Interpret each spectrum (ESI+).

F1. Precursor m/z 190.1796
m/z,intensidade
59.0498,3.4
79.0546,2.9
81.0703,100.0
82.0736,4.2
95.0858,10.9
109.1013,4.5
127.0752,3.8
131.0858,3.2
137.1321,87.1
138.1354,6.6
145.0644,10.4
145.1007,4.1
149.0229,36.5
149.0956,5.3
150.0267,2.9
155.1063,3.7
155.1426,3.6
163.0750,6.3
Ion C10H24NO2+, likely [M+NH4]+ of C10H20O2; structure open. Estimated probability 0.96. Retention time: 460 s.
Chance of each structure for C10H20O2 [M+NH4]+: Terpin, CC1(O)CCC(C(C)(C)O)CC1 (0.47) | P-Menthane-3,8-diol, CC1CCC(C(C)(C)O)C(O)C1 (0.18) | hydroxymenthol, CC(C)C1CC(O)C(C)CC1O (0.08) | 2-(2-hydroxypropan-2-yl)-1-methylcyclohexan-1-ol, CC(C)(O)C1CCCCC1(C)O (0.06) | not listed (0.21)
Fragment ions: m/z 137.1321 C10H17+ loss of 2 H2O + NH3 | m/z 109.1013 C8H13+ loss of C2H11NO2 | m/z 95.0858 C7H11+ loss of C3H13NO2 | m/z 81.0703 C6H9+

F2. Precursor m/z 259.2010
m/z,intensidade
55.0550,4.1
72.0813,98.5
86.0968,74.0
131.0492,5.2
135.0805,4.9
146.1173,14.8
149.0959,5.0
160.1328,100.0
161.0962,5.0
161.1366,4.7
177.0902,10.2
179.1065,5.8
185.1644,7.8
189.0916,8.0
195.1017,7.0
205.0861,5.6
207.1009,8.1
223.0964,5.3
Ion C13H27N2O3+, likely [M+H]+ of C13H26N2O3; structure open. Class: Carboxylic acids and derivatives. Estimated probability 0.96. Retention time: 442 s.
Chance of each structure for C13H26N2O3 [M+H]+: CCOC(=O)C(NC(=O)C(N)C(C)C)C(C)CC (in silico) (0.13) | not listed (0.87)
Fragment ions: m/z 185.1644 C10H21N2O+ loss of C3H6O2 | m/z 160.1328 C8H18NO2+ loss of C5H9NO | m/z 149.0959 C10H13O+ | m/z 146.1173 C7H16NO2+ | m/z 135.0805 C9H11O+ | m/z 131.0492 C9H7O+ | m/z 86.0968 C5H12N+ | m/z 72.0813 C4H10N+ | m/z 55.0550 C4H7+

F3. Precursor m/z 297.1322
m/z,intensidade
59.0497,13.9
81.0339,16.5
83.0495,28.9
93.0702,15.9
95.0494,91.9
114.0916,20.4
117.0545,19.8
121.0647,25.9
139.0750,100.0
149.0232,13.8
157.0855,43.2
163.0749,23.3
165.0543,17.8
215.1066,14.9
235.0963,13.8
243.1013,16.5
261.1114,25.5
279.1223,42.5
Ion C15H21O6+, likely [M+H]+ of C15H20O6; structure open. Estimated probability 0.96. Retention time: 456 s.
Fragment ions: m/z 279.1223 C15H19O5+ loss of H2O | m/z 261.1114 C15H17O4+ loss of 2 H2O | m/z 243.1013 C15H15O3+ loss of 3 H2O | m/z 235.0963 C13H15O4+ loss of C2H6O2 | m/z 215.1066 C14H15O2+ loss of CH6O4 | m/z 165.0543 C9H9O3+ | m/z 163.0749 C10H11O2+ | m/z 157.0855 C8H13O3+ | m/z 149.0232 C8H5O3+ | m/z 139.0750 C8H11O2+ | m/z 121.0647 C8H9O+ | m/z 117.0545 C5H9O3+ | m/z 95.0494 C6H7O+ | m/z 93.0702 C7H9+ | m/z 83.0495 C5H7O+ | m/z 81.0339 C5H5O+ | m/z 59.0497 C3H7O+

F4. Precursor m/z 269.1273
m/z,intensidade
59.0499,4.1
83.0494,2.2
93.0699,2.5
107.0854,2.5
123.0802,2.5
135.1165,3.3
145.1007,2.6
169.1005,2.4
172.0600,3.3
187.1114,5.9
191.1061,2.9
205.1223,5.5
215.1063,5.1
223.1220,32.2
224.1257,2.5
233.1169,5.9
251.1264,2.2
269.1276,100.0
Ion C16H17N2O2+, likely [M+H]+ of C16H16N2O2; structure open. Estimated probability 0.71. Retention time: 458 s.
Chance of each structure for C16H16N2O2 [M+H]+: Lysergic acid, CN1CC(C(=O)O)C=C2c3cccc4[nH]cc(c34)CC21 (0.25) | not listed (0.75)
Fragment ions: m/z 269.1276 C16H17N2O2+ precursor | m/z 223.1220 C15H15N2+ loss of CH2O2 | m/z 215.1063 C14H15O2+ loss of C2H2N2 | m/z 191.1061 C12H15O2+ loss of C4H2N2 | m/z 187.1114 C13H15O+ loss of C3H2N2O | m/z 169.1005 C13H13+ | m/z 145.1007 C11H13+ | m/z 123.0802 C8H11O+ | m/z 107.0854 C8H11+ | m/z 93.0699 C7H9+ | m/z 83.0494 C5H7O+ | m/z 59.0499 C3H7O+

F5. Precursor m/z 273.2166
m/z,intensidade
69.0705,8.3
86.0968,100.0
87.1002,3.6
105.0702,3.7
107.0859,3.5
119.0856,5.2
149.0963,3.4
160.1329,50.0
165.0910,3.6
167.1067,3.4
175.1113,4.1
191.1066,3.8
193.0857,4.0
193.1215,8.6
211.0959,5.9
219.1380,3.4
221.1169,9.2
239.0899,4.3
Ion C14H29N2O3+, likely [M+H]+ of C14H28N2O3; structure open. Class: Carboxylic acids and derivatives. Estimated probability 0.94. Retention time: 455 s.
Fragment ions: m/z 160.1329 C8H18NO2+ | m/z 119.0856 C9H11+ | m/z 86.0968 C5H12N+ | m/z 69.0705 C5H9+

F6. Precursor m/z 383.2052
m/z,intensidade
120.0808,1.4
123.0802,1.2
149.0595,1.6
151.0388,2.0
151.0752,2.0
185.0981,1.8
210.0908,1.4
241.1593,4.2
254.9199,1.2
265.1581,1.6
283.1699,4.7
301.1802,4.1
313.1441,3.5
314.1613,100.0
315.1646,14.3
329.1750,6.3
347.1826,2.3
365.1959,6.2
Unassigned. Retention time: 455 s.

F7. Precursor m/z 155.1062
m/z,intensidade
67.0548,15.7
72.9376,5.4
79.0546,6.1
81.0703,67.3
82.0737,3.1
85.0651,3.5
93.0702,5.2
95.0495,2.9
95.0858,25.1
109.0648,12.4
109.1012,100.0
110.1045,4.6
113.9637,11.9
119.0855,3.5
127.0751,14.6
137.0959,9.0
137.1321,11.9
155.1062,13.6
Ion C9H15O2+, likely [M+H]+ of C9H14O2; structure open. Estimated probability 0.87. Retention time: 461 s.
Chance of each structure for C9H14O2 [M+H]+: 3-ethyl-2-ethylidenepentanedial, CC=C(C=O)C(CC)CC=O (0.06) | 5,5-dimethyl-3-methylideneoxepan-2-one, C=C1CC(C)(C)CCOC1=O (0.03) | 3-methylidene-4-propan-2-yloxan-2-one, C=C1C(=O)OCCC1C(C)C (0.03) | not listed (0.88)
Fragment ions: m/z 155.1062 C9H15O2+ precursor | m/z 137.0959 C9H13O+ loss of H2O | m/z 127.0751 C7H11O2+ loss of C2H4 | m/z 109.1012 C8H13+ loss of CH2O2 | m/z 109.0648 C7H9O+ loss of C2H6O | m/z 95.0858 C7H11+ loss of C2H4O2 | m/z 93.0702 C7H9+ loss of C2H6O2 | m/z 81.0703 C6H9+ loss of C3H6O2 | m/z 79.0546 C6H7+ loss of C3H8O2 | m/z 67.0548 C5H7+ loss of C4H8O2

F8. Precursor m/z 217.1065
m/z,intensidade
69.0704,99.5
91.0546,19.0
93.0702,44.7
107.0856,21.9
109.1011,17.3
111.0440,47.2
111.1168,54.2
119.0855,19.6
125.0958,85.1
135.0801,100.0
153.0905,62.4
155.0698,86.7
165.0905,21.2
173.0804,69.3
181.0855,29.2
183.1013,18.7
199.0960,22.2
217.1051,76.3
Not annotated. Retention time: 441 s.

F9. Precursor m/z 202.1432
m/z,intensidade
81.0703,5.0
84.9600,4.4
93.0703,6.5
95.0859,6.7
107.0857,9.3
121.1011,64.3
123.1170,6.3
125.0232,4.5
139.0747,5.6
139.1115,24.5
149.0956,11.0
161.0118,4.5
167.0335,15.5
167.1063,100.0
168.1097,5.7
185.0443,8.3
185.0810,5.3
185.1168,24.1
Ion C10H20NO3+, likely [M+NH4]+ of C10H16O3; structure open. Estimated probability 0.95. Retention time: 446 s.
Fragment ions: m/z 185.1168 C10H17O3+ loss of NH3 | m/z 167.1063 C10H15O2+ loss of H2O + NH3 | m/z 149.0956 C10H13O+ loss of 2 H2O + NH3 | m/z 139.1115 C9H15O+ loss of CH5NO2 | m/z 139.0747 C8H11O2+ loss of C2H9NO | m/z 123.1170 C9H15+ loss of CH5NO3 | m/z 121.1011 C9H13+ loss of CH7NO3 | m/z 107.0857 C8H11+ loss of C2H9NO3 | m/z 95.0859 C7H11+ | m/z 93.0703 C7H9+ | m/z 81.0703 C6H9+

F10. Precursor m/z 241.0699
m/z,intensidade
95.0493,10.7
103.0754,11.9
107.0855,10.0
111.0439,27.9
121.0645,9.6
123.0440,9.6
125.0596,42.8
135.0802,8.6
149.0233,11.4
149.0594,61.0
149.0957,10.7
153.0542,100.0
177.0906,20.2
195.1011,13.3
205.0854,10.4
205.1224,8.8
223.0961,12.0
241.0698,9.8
Ion C11H13O6+, likely [M+H]+ of C11H12O6; structure open. Estimated probability 0.96. Retention time: 451 s.
Fragment ions: m/z 241.0698 C11H13O6+ precursor | m/z 153.0542 C8H9O3+ loss of C3H4O3 | m/z 149.0594 C9H9O2+ loss of C2H4O4 | m/z 149.0233 C8H5O3+ loss of C3H8O3 | m/z 135.0802 C9H11O+ | m/z 125.0596 C7H9O2+ | m/z 123.0440 C7H7O2+ | m/z 121.0645 C8H9O+ | m/z 111.0439 C6H7O2+ | m/z 107.0855 C8H11+ | m/z 95.0493 C6H7O+

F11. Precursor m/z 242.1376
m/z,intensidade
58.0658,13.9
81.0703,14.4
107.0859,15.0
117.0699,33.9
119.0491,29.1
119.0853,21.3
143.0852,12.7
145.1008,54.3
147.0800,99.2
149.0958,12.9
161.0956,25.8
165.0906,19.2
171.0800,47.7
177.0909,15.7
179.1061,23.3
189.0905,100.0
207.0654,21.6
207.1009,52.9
Ion formula C12H20NO4+; adduct and structure open. Estimated probability 1.00. Retention time: 459 s.
Fragment ions: m/z 207.1009 C12H15O3+ loss of H2O + NH3 | m/z 189.0905 C12H13O2+ loss of 2 H2O + NH3 | m/z 179.1061 C11H15O2+ loss of CH5NO2 | m/z 177.0909 C11H13O2+ loss of CH7NO2 | m/z 171.0800 C12H11O+ loss of H9NO3 | m/z 165.0906 C10H13O2+ loss of C2H7NO2 | m/z 161.0956 C11H13O+ loss of CH7NO3 | m/z 149.0958 C10H13O+ loss of C2H7NO3 | m/z 147.0800 C10H11O+ loss of C2H9NO3 | m/z 145.1008 C11H13+ loss of CH7NO4 | m/z 143.0852 C11H11+ loss of CH9NO4 | m/z 119.0853 C9H11+ | m/z 119.0491 C8H7O+ | m/z 117.0699 C9H9+ | m/z 107.0859 C8H11+ | m/z 81.0703 C6H9+

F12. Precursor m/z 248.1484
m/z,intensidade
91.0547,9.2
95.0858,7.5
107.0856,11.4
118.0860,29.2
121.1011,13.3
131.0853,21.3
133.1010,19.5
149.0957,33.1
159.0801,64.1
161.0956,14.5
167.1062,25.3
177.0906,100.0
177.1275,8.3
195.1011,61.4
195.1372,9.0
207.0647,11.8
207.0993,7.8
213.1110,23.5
Ion formula C11H22NO5+; adduct and structure open. Estimated probability 1.00. Retention time: 460 s.
Fragment ions: m/z 195.1011 C11H15O3+ loss of 2 H2O + NH3 | m/z 177.0906 C11H13O2+ loss of H9NO3 | m/z 167.1062 C10H15O2+ loss of CH7NO3 | m/z 159.0801 C11H11O+ loss of H11NO4 | m/z 149.0957 C10H13O+ loss of CH9NO4 | m/z 133.1010 C10H13+ | m/z 131.0853 C10H11+ | m/z 121.1011 C9H13+ | m/z 107.0856 C8H11+ | m/z 95.0858 C7H11+ | m/z 91.0547 C7H7+

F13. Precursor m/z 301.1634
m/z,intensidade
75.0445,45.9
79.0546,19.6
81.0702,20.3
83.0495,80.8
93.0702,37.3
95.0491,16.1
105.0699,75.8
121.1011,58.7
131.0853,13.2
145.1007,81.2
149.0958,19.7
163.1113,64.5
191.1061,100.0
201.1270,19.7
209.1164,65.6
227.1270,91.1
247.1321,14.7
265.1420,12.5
Ion formula C15H25O6+; adduct and structure open. Estimated probability 1.00. Retention time: 449 s.
Fragment ions: m/z 247.1321 C15H19O3+ loss of 3 H2O | m/z 227.1270 C12H19O4+ loss of C3H6O2 | m/z 209.1164 C12H17O3+ loss of C3H8O3 | m/z 201.1270 C14H17O+ | m/z 191.1061 C12H15O2+ | m/z 163.1113 C11H15O+ | m/z 149.0958 C10H13O+ | m/z 145.1007 C11H13+ | m/z 131.0853 C10H11+ | m/z 121.1011 C9H13+ | m/z 105.0699 C8H9+ | m/z 95.0491 C6H7O+ | m/z 93.0702 C7H9+ | m/z 83.0495 C5H7O+ | m/z 81.0702 C6H9+ | m/z 79.0546 C6H7+ | m/z 75.0445 C3H7O2+

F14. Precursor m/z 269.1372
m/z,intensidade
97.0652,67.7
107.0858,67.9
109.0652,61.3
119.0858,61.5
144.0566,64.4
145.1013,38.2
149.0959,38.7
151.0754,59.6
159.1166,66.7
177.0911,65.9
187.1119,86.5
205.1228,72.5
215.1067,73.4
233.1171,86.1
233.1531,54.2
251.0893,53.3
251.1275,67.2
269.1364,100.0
Unassigned. Retention time: 448 s.

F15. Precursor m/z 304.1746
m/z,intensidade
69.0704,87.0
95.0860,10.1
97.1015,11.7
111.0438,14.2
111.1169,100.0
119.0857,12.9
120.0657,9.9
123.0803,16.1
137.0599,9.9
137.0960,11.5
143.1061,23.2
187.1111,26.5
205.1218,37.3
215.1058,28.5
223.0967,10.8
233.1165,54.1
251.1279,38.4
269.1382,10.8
Ion C14H26NO6+, likely [M+NH4]+ of C14H22O6; structure open. Estimated probability 0.91. Retention time: 460 s.
Fragment ions: m/z 269.1382 C14H21O5+ loss of H2O + NH3 | m/z 251.1279 C14H19O4+ loss of 2 H2O + NH3 | m/z 233.1165 C14H17O3+ loss of H9NO3 | m/z 223.0967 C12H15O4+ loss of C2H11NO2 | m/z 215.1058 C14H15O2+ loss of H11NO4 | m/z 205.1218 C13H17O2+ loss of CH9NO4 | m/z 187.1111 C13H15O+ | m/z 143.1061 C8H15O2+ | m/z 137.0960 C9H13O+ | m/z 137.0599 C8H9O2+ | m/z 123.0803 C8H11O+ | m/z 119.0857 C9H11+ | m/z 111.1169 C8H15+ | m/z 111.0438 C6H7O2+ | m/z 97.1015 C7H13+ | m/z 95.0860 C7H11+ | m/z 69.0704 C5H9+

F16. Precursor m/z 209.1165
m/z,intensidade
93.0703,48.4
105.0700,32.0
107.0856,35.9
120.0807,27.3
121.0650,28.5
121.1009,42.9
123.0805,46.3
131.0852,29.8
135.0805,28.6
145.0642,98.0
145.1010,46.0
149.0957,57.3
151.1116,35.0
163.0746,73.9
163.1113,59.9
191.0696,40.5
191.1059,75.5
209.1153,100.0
No confident match or formula. Retention time: 459 s.

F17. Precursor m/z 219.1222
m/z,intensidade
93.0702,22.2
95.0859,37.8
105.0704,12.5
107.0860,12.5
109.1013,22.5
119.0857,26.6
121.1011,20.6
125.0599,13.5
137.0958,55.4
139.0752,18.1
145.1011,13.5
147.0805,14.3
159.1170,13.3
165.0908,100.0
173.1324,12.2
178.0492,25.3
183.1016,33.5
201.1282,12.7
Ion C10H19O5+, likely [M+H]+ of C10H18O5; structure open. Estimated probability 0.94. Retention time: 453 s.
Fragment ions: m/z 183.1016 C10H15O3+ loss of 2 H2O | m/z 165.0908 C10H13O2+ loss of 3 H2O | m/z 147.0805 C10H11O+ loss of H8O4 | m/z 139.0752 C8H11O2+ loss of C2H8O3 | m/z 137.0958 C9H13O+ loss of CH6O4 | m/z 125.0599 C7H9O2+ loss of C3H10O3 | m/z 121.1011 C9H13+ loss of CH6O5 | m/z 119.0857 C9H11+ | m/z 109.1013 C8H13+ | m/z 107.0860 C8H11+ | m/z 105.0704 C8H9+ | m/z 95.0859 C7H11+ | m/z 93.0702 C7H9+

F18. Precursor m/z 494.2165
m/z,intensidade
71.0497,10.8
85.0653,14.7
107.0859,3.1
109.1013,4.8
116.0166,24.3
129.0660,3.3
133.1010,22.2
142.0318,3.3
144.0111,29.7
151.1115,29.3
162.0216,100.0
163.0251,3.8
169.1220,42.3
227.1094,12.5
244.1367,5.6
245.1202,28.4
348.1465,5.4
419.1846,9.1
Ion C20H36N3O9S+, likely [M+H]+ of C20H35N3O9S; structure open. Class: Carboxylic acids and derivatives. Estimated probability 0.92. Retention time: 450 s.
Chance of each structure for C20H35N3O9S [M+H]+: NC(CCC(=O)NC(CSC(CCCCCCCO)CC(=O)O)C(=O)NCC(=O)O)C(=O)O (in silico) (0.18) | not listed (0.82)
Fragment ions: m/z 419.1846 C18H31N2O7S+ loss of C2H5NO2 | m/z 348.1465 C15H26NO6S+ | m/z 245.1202 C12H21O3S+ | m/z 244.1367 C12H22NO2S+ | m/z 227.1094 C12H19O2S+ | m/z 169.1220 C10H17O2+ | m/z 162.0216 C5H8NO3S+ | m/z 151.1115 C10H15O+ | m/z 144.0111 C5H6NO2S+ | m/z 133.1010 C10H13+ | m/z 116.0166 C4H6NOS+ | m/z 109.1013 C8H13+ | m/z 85.0653 C5H9O+ | m/z 71.0497 C4H7O+

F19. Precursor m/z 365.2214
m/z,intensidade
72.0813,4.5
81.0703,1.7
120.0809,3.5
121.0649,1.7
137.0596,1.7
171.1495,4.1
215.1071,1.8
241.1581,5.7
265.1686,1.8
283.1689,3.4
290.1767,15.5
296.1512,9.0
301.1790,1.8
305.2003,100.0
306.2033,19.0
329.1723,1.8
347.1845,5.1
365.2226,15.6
Ion formula C23H29N2O2+; adduct and structure open. Estimated probability 0.99. Retention time: 460 s.
Fragment ions: m/z 365.2226 C23H29N2O2+ precursor | m/z 305.2003 C21H25N2+ loss of C2H4O2 | m/z 290.1767 C20H22N2+• | m/z 241.1581 C17H21O+ | m/z 171.1495 C9H19N2O+ | m/z 72.0813 C4H10N+

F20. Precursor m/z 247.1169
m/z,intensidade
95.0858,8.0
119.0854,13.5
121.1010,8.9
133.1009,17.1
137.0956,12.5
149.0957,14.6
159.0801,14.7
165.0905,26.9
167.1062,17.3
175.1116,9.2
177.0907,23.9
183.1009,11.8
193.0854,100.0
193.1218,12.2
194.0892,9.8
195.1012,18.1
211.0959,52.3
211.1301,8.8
Ion C11H19O6+, likely [M+H]+ of C11H18O6; structure open. Estimated probability 0.82. Retention time: 462 s.
Fragment ions: m/z 211.0959 C11H15O4+ loss of 2 H2O | m/z 193.0854 C11H13O3+ loss of 3 H2O | m/z 183.1009 C10H15O3+ loss of CH2O2 + H2O | m/z 167.1062 C10H15O2+ loss of CH4O4 | m/z 165.0905 C10H13O2+ loss of CH6O4 | m/z 149.0957 C10H13O+ loss of CH6O5 | m/z 137.0956 C9H13O+ | m/z 133.1009 C10H13+ | m/z 121.1010 C9H13+ | m/z 119.0854 C9H11+ | m/z 95.0858 C7H11+

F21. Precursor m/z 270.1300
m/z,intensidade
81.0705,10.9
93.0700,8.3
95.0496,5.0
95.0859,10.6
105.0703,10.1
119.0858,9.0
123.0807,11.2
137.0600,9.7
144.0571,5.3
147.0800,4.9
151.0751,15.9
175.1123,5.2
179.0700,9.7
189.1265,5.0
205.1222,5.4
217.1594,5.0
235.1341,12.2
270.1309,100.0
Ion formula C11H21NNaO5+; adduct and structure open. This ion alone may not settle the call. Estimated probability 0.97. Retention time: 445 s.
Fragment ions: m/z 270.1309 C11H21NNaO5+ precursor | m/z 179.0700 C10H11O3+ loss of CH10NNaO2 | m/z 151.0751 C9H11O2+ | m/z 147.0800 C10H11O+ | m/z 144.0571 C10H8O+• | m/z 137.0600 C8H9O2+ | m/z 123.0807 C8H11O+ | m/z 119.0858 C9H11+ | m/z 105.0703 C8H9+ | m/z 95.0859 C7H11+ | m/z 95.0496 C6H7O+ | m/z 93.0700 C7H9+ | m/z 81.0705 C6H9+

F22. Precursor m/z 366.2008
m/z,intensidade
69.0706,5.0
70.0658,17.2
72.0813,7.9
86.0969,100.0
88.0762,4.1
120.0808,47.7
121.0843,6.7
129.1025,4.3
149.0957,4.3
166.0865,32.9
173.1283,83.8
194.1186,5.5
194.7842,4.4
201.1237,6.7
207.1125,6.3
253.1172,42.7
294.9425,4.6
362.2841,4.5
Ion C18H28N3O5+, likely [M+H]+ of C18H27N3O5; structure open. Class: Polypeptides. Estimated probability 0.95. Retention time: 439 s.
Chance of each structure for C18H27N3O5 [M+H]+: Ile-Ser-Phe, CCC(C)C(N)C(=O)NC(CO)C(=O)NC(Cc1ccccc1)C(=O)O (0.50) | Leu-Ser-Phe, CC(C)CC(N)C(=O)NC(CO)C(=O)NC(Cc1ccccc1)C(=O)O (0.12) | not listed (0.38)
Fragment ions: m/z 253.1172 C12H17N2O4+ | m/z 207.1125 C11H15N2O2+ | m/z 201.1237 C9H17N2O3+ | m/z 194.1186 C11H16NO2+ | m/z 173.1283 C8H17N2O2+ | m/z 166.0865 C9H12NO2+ | m/z 149.0957 C10H13O+ | m/z 129.1025 C6H13N2O+ | m/z 120.0808 C8H10N+ | m/z 88.0762 C4H10NO+ | m/z 86.0969 C5H12N+ | m/z 72.0813 C4H10N+ | m/z 70.0658 C4H8N+ | m/z 69.0706 C5H9+

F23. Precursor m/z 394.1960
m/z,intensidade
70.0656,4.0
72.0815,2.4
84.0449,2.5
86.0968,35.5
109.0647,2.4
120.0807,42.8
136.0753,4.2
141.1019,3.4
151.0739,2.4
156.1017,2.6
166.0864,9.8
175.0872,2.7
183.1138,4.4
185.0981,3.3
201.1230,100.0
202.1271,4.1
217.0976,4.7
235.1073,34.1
Ion C19H28N3O6+, likely [M+H]+ of C19H27N3O6; structure open. Class: Polypeptides. Estimated probability 0.95. Retention time: 452 s.
Chance of each structure for C19H27N3O6 [M+H]+: Asp-Ile-Phe, CCC(C)C(NC(=O)C(N)CC(=O)O)C(=O)NC(Cc1ccccc1)C(=O)O (0.52) | Asp-Leu-Phe, CC(C)CC(NC(=O)C(N)CC(=O)O)C(=O)NC(Cc1ccccc1)C(=O)O (0.07) | not listed (0.41)
Fragment ions: m/z 235.1073 C12H15N2O3+ | m/z 217.0976 C12H13N2O2+ | m/z 201.1230 C9H17N2O3+ | m/z 183.1138 C9H15N2O2+ | m/z 166.0864 C9H12NO2+ | m/z 136.0753 C8H10NO+ | m/z 120.0807 C8H10N+ | m/z 86.0968 C5H12N+

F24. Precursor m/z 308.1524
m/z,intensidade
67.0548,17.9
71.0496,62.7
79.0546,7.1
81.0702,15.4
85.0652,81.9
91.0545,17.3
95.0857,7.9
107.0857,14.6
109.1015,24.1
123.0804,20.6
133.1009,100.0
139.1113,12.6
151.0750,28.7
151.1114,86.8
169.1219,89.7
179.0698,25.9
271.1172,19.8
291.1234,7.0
Ion formula C13H26NO5S+; adduct and structure open. Class: Carboxylic acids and derivatives. Estimated probability 0.98. Retention time: 440 s.
Fragment ions: m/z 179.0698 C10H11O3+ | m/z 169.1219 C10H17O2+ | m/z 151.1114 C10H15O+ | m/z 151.0750 C9H11O2+ | m/z 139.1113 C9H15O+ | m/z 133.1009 C10H13+ | m/z 123.0804 C8H11O+ | m/z 109.1015 C8H13+ | m/z 107.0857 C8H11+ | m/z 95.0857 C7H11+ | m/z 91.0545 C7H7+ | m/z 85.0652 C5H9O+ | m/z 81.0702 C6H9+ | m/z 79.0546 C6H7+ | m/z 71.0496 C4H7O+ | m/z 67.0548 C5H7+

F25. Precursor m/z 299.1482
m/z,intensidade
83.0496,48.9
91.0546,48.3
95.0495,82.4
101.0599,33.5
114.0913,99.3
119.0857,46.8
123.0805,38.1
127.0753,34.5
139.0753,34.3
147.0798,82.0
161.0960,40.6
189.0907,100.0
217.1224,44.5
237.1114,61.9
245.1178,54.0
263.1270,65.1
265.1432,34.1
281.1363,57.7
Ion C15H23O6+, likely [M+H]+ of C15H22O6; structure open. Estimated probability 0.91. Retention time: 452 s.
Fragment ions: m/z 263.1270 C15H19O4+ loss of 2 H2O | m/z 245.1178 C15H17O3+ loss of 3 H2O | m/z 237.1114 C13H17O4+ loss of C2H6O2 | m/z 217.1224 C14H17O2+ loss of CH6O4 | m/z 189.0907 C12H13O2+ | m/z 161.0960 C11H13O+ | m/z 147.0798 C10H11O+ | m/z 139.0753 C8H11O2+ | m/z 127.0753 C7H11O2+ | m/z 123.0805 C8H11O+ | m/z 119.0857 C9H11+ | m/z 101.0599 C5H9O2+ | m/z 95.0495 C6H7O+ | m/z 91.0546 C7H7+ | m/z 83.0496 C5H7O+

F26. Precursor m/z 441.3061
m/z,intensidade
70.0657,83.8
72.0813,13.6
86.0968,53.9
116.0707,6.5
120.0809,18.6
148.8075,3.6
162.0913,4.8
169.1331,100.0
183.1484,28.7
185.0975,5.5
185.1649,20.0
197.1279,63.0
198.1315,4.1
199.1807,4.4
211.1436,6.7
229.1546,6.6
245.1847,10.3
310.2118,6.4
Ion C22H41N4O5+, likely [M+H]+ of C22H40N4O5; structure open. Estimated probability 0.97. Retention time: 446 s.
Fragment ions: m/z 310.2118 C16H28N3O3+ | m/z 229.1546 C11H21N2O3+ | m/z 211.1436 C11H19N2O2+ | m/z 199.1807 C11H23N2O+ | m/z 197.1279 C10H17N2O2+ | m/z 185.1649 C10H21N2O+ | m/z 183.1484 C10H19N2O+ | m/z 169.1331 C9H17N2O+ | m/z 162.0913 C10H12NO+ | m/z 120.0809 C8H10N+ | m/z 116.0707 C5H10NO2+ | m/z 86.0968 C5H12N+ | m/z 72.0813 C4H10N+ | m/z 70.0657 C4H8N+

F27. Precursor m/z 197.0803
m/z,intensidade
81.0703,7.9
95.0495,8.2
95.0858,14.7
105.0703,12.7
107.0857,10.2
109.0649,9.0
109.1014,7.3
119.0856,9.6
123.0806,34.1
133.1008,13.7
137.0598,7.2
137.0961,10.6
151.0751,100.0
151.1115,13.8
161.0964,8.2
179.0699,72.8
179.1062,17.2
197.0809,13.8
Ion formula C10H13O4+; adduct and structure open. Estimated probability 1.00. Retention time: 448 s.
Fragment ions: m/z 197.0809 C10H13O4+ precursor | m/z 179.0699 C10H11O3+ loss of H2O | m/z 151.0751 C9H11O2+ loss of CH2O2 | m/z 137.0598 C8H9O2+ loss of C2H4O2 | m/z 123.0806 C8H11O+ loss of C2H2O3 | m/z 119.0856 C9H11+ loss of CH2O4 | m/z 109.1014 C8H13+ loss of C2O4 | m/z 109.0649 C7H9O+ loss of C3H4O3 | m/z 107.0857 C8H11+ loss of C2H2O4 | m/z 105.0703 C8H9+ loss of C2H4O4 | m/z 95.0858 C7H11+ | m/z 95.0495 C6H7O+ | m/z 81.0703 C6H9+

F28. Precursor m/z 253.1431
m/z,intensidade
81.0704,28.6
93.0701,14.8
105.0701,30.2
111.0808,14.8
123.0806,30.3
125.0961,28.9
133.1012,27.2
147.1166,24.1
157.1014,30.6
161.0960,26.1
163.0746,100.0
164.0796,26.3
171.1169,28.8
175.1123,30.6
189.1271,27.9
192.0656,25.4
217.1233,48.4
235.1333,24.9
Ion C14H21O4+, likely [M+H]+ of C14H20O4; structure open. Estimated probability 0.95. Retention time: 453 s.
Fragment ions: m/z 235.1333 C14H19O3+ loss of H2O | m/z 217.1233 C14H17O2+ loss of 2 H2O | m/z 189.1271 C13H17O+ loss of CH2O2 + H2O | m/z 175.1123 C12H15O+ loss of C2H6O3 | m/z 171.1169 C13H15+ loss of CH6O4 | m/z 163.0746 C10H11O2+ loss of C4H10O2 | m/z 161.0960 C11H13O+ loss of C3H8O3 | m/z 157.1014 C12H13+ loss of C2H8O4 | m/z 147.1166 C11H15+ | m/z 133.1012 C10H13+ | m/z 125.0961 C8H13O+ | m/z 123.0806 C8H11O+ | m/z 111.0808 C7H11O+ | m/z 105.0701 C8H9+ | m/z 93.0701 C7H9+ | m/z 81.0704 C6H9+

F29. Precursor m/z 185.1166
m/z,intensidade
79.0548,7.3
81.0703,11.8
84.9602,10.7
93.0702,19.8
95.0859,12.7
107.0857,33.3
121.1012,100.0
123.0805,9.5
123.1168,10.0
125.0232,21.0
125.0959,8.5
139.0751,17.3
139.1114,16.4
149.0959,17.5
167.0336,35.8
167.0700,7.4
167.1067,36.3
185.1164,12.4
Ion formula C10H17O3+; adduct and structure open. Estimated probability 0.99. Retention time: 439 s.
Fragment ions: m/z 185.1164 C10H17O3+ precursor | m/z 167.1067 C10H15O2+ loss of H2O | m/z 149.0959 C10H13O+ loss of 2 H2O | m/z 139.1114 C9H15O+ loss of CH2O2 | m/z 139.0751 C8H11O2+ loss of C2H6O | m/z 125.0959 C8H13O+ loss of C2H4O2 | m/z 123.1168 C9H15+ loss of CH2O3 | m/z 123.0805 C8H11O+ loss of C2H6O2 | m/z 121.1012 C9H13+ loss of CH2O2 + H2O | m/z 107.0857 C8H11+ loss of C2H6O3 | m/z 95.0859 C7H11+ loss of C3H6O3 | m/z 93.0702 C7H9+ loss of C3H8O3 | m/z 81.0703 C6H9+ | m/z 79.0548 C6H7+

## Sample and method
The study covers: Bacteria, Fungi
Acquired on: Q Exactive Plus
Preparation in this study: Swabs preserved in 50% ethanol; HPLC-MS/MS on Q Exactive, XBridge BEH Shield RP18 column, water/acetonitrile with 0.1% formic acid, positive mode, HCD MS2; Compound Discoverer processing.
Material: building material coupon swab
Setting: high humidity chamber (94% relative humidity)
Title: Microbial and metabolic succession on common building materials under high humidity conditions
